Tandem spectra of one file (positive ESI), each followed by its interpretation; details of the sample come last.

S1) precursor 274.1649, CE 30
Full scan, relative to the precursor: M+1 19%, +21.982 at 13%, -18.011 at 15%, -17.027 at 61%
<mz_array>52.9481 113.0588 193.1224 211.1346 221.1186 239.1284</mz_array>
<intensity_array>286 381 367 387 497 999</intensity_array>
<ion>"" "C6H9O2+ (C7H15NO3 lost)" "C12H17O2+ (CH7NO3 lost)" "" "" "C13H19O4+ (H2O + NH3 lost)"</ion>
Assignment: C13H24NO5+; most likely C13H20O5 as [M+NH4]+. No structure assigned. RT 9.3 min.

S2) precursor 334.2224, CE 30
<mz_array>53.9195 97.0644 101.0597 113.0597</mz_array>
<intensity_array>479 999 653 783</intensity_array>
<ion>"" "C6H9O+" "C5H9O2+" "C6H9O2+"</ion>
Assignment: Composition C16H32NO6+; not identified further. RT 9.3 min.

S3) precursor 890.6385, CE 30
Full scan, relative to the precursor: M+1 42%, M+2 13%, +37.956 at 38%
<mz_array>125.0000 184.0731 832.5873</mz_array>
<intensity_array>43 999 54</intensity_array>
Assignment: Unassigned. RT 9.3 min.

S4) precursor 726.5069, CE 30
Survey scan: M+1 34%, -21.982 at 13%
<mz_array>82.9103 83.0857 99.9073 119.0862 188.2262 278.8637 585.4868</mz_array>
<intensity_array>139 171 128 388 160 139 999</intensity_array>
<ion>"" "C6H11+" "" "C9H11+" "" "" "C38H65O4+ (C2H8NO4P lost)"</ion>
Assignment: PE 35:4, C40H72NO8P, [M+H]+; phosphatidylethanolamine by its class-specific fragments. RT 9.3 min.

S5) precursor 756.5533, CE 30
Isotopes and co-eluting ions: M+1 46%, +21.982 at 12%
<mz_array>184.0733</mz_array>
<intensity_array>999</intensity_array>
<ion>"C5H15NO4P+"</ion>
Assignment: C42H79NO8P+; most likely C42H78NO8P as [M+H]+. No structure assigned. RT 9.3 min.

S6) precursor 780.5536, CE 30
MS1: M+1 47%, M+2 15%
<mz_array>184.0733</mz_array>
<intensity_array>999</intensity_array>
<ion>"C5H15NO4P+"</ion>
Assignment: C44H79NO8P+; most likely C44H78NO8P as [M+H]+. No structure assigned. RT 9.3 min.

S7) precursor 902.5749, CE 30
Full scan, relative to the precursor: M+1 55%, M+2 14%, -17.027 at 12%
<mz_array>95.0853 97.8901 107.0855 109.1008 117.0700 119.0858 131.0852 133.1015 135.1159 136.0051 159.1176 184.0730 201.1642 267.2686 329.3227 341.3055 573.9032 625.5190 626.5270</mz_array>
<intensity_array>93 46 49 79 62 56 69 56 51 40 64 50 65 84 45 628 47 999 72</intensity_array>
<ion>"C7H11+" "" "C8H11+" "C8H13+" "C9H9+" "C9H11+" "C10H11+" "C10H13+" "C10H15+" "" "" "" "C15H21+" "C18H35O+" "" "C21H41O3+" "" "C41H69O4+" ""</ion>
Assignment: [M+NH4]+ of PI 38:5, C47H81O13P (rule-based lipid annotation). Only the total of carbons and double bonds is known. RT 9.3 min.

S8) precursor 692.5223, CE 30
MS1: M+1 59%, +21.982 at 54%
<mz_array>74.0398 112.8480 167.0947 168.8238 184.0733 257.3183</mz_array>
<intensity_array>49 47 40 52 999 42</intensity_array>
<ion>"" "" "" "" "C5H15NO4P+" ""</ion>
Assignment: Fragments are those of a phosphatidylcholine. Mass fits PC 29:0, C37H74NO8P, as [M+H]+. Sum composition; the individual chains are not resolved. RT 9.3 min.

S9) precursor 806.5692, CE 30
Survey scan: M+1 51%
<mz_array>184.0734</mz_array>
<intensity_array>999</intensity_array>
<ion>"C5H15NO4P+"</ion>
Assignment: Lipid PC 38:6 (C46H80NO8P, [M+H]+); chains and positions are not fixed. RT 9.3 min.

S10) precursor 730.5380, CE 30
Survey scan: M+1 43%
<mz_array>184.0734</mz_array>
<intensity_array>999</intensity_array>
<ion>"C5H15NO4P+"</ion>
Assignment: Composition C40H77NO8P+; not identified further. RT 9.3 min.

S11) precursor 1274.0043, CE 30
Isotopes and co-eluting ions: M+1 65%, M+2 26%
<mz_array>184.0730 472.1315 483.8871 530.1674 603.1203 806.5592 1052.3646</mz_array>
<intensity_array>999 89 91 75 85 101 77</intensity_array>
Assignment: No confident match or formula. RT 9.3 min.

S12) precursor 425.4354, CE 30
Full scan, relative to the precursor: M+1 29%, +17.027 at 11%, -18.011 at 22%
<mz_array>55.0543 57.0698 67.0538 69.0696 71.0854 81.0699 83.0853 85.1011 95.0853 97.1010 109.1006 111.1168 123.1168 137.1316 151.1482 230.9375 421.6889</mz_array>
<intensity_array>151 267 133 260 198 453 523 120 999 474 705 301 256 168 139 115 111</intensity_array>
<ion>"C4H7+" "C4H9+" "C5H7+" "C5H9+" "C5H11+" "C6H9+" "C6H11+" "C6H13+" "C7H11+" "C7H13+" "C8H13+" "C8H15+" "C9H15+" "C10H17+" "C11H19+" "" ""</ion>
Assignment: C28H57O2+; most likely C28H56O2 as [M+H]+. No structure assigned. RT 9.3 min.
Chance of each structure for C28H56O2 [M+H]+: 5% octacos-11-ene-1,28-diol, OCCCCCCCCCCC=CCCCCCCCCCCCCCCCCO; 4% 16-hydroxy-26-methylheptacosan-2-one, CC(=O)CCCCCCCCCCCCCC(O)CCCCCCCCCC(C)C; 4% octacos-10-ene-1,12-diol, CCCCCCCCCCCCCCCCC(O)C=CCCCCCCCCCO; 3% 5-hydroxyoctacosan-9-one, CCCCCCCCCCCCCCCCCCCC(=O)CCCC(O)CCCC; 84% not listed

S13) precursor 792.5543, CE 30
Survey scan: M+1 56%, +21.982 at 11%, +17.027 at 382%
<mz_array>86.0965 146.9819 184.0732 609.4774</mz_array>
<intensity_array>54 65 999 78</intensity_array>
<ion>"C5H12N+" "" "C5H15NO4P+" ""</ion>
Assignment: Best ion formula, uncertain: C45H79NO8P+. RT 9.4 min.

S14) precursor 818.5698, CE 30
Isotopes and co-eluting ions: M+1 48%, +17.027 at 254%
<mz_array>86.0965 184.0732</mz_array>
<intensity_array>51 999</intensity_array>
<ion>"C5H12N+" "C5H15NO4P+"</ion>
Assignment: C47H81NO8P+; most likely C47H80NO8P as [M+H]+. No structure assigned. RT 9.4 min.

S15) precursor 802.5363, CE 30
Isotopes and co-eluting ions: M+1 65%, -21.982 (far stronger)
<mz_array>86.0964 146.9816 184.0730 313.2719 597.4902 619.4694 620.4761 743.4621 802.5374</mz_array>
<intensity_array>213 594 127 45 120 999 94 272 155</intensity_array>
<ion>"C5H12N+" "C2H5NaO4P+" "" "" "C42H63NO+•" "" "C35H68NNaO4P+ (C9H10O4 lost)" "C41H69NaO8P+ (C3H9N lost)" "C44H78NNaO8P+ (precursor)"</ion>
Assignment: C44H78NNaO8P+; most likely C44H78NO8P as [M+Na]+. No structure assigned. RT 9.4 min.

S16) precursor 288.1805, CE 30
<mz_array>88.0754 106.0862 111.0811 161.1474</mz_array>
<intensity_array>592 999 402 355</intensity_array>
<ion>"C4H10NO+" "C4H12NO2+ (C10H14O3 lost)" "C7H11O+ (C7H15NO4 lost)" ""</ion>
Assignment: Composition C14H26NO5+; not identified further. RT 9.4 min.

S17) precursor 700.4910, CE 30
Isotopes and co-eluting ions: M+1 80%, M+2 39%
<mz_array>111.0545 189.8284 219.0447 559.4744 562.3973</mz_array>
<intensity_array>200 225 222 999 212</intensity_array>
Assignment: Level 3: PE 33:3 | C38H70NO8P | [M+H]+. RT 9.4 min.

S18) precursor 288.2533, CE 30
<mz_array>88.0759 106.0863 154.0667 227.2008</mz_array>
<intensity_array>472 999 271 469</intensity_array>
<ion>"C4H10NO+" "C4H12NO2+ (C12H22O lost)" "" "C14H27O2+ (C2H7NO lost)"</ion>
Assignment: Lauryl diethanolamide, CCCCCCCCCCCC(=O)N(CCO)CCO or a close isomer (C16H33NO3, [M+H]+). Class: Fatty Acyls. RT 9.4 min.
Chance of each structure for C16H33NO3 [M+H]+: 16% Lauryl diethanolamide, CCCCCCCCCCCC(=O)N(CCO)CCO; 84% not listed

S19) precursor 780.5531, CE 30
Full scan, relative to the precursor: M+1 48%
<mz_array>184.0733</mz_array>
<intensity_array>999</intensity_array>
<ion>"C5H15NO4P+"</ion>
Assignment: C44H79NO8P+; most likely C44H78NO8P as [M+H]+. No structure assigned. RT 9.4 min.

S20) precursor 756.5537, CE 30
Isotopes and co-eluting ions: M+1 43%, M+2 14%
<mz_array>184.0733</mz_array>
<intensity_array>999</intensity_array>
<ion>"C5H15NO4P+"</ion>
Assignment: C42H79NO8P+; most likely C42H78NO8P as [M+H]+. No structure assigned. RT 9.4 min.

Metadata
Instrument: Thermo Orbitrap ID-X Tribrid
Method: positive mode lipidomics, C18
Run type: pooled QC
Run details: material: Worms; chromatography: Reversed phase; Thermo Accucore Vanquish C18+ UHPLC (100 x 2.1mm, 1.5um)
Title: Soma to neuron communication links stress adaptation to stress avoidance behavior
